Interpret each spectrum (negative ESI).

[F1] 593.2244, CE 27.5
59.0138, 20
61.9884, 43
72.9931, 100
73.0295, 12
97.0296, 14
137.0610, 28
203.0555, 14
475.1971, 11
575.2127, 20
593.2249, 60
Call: Ion formula C29H37O13-; adduct and structure open. Confidence 0.99.
Fragment ions: 593.2249 = C29H37O13- precursor; 575.2127 = C29H35O12- (H2O lost); 475.1971 = C25H31O9-; 203.0555 = C8H11O6-; 137.0610 = C8H9O2-; 97.0296 = C5H5O2-; 73.0295 = C3H5O2-; 72.9931 = C2HO3-; 59.0138 = C2H3O2-

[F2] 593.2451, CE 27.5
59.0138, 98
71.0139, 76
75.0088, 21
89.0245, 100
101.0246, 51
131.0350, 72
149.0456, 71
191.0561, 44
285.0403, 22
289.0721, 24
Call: C26H41O15-; most likely C24H38O13 as [M+CH3COO]-. No structure assigned. Confidence 0.77.
Fragment ions: 289.0721 = C15H13O6-; 285.0403 = C15H9O6-; 191.0561 = C7H11O6-; 149.0456 = C5H9O5-; 131.0350 = C5H7O4-; 101.0246 = C4H5O3-; 89.0245 = C3H5O3-; 75.0088 = C2H3O3-; 71.0139 = C3H3O2-; 59.0138 = C2H3O2-

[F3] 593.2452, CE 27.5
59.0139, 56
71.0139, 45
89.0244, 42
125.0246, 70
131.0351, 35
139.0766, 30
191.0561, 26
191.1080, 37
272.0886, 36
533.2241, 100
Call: Ion formula C26H41O15-; adduct and structure open. Confidence 0.99.
Fragment ions: 533.2241 = C24H37O13- (C2H4O2 lost); 191.1080 = C12H15O2-; 191.0561 = C7H11O6-; 139.0766 = C8H11O2-; 131.0351 = C5H7O4-; 125.0246 = C6H5O3-; 89.0244 = C3H5O3-; 71.0139 = C3H3O2-; 59.0139 = C2H3O2-

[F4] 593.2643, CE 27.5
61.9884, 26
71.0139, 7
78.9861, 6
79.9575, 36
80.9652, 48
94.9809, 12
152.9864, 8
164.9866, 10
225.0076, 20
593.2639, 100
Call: Ion formula C27H45O12S-; adduct and structure open. Confidence 0.97.
Fragment ions: 593.2639 = C27H45O12S- precursor; 225.0076 = C6H9O7S-; 164.9866 = C4H5O5S-; 152.9864 = C3H5O5S-; 94.9809 = CH3O3S-; 80.9652 = HO3S-; 78.9861 = CH3O2S-; 71.0139 = C3H3O2-

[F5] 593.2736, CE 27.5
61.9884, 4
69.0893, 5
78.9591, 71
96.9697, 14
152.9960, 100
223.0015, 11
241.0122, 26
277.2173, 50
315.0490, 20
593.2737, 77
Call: Lipid: LPI 18:3 (C27H47O12P, [M-H]-).
Fragment ions: 593.2737 = C27H46O12P- precursor; 315.0490 = C9H16O10P-; 277.2173 = C18H29O2-; 241.0122 = C6H10O8P-; 223.0015 = C6H8O7P-; 152.9960 = C3H6O5P-; 96.9697 = H2O4P-; 78.9591 = O3P-

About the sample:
Organism listed for the study: Schisandra chinensis
Mass spectrometer: Q Exactive
Study: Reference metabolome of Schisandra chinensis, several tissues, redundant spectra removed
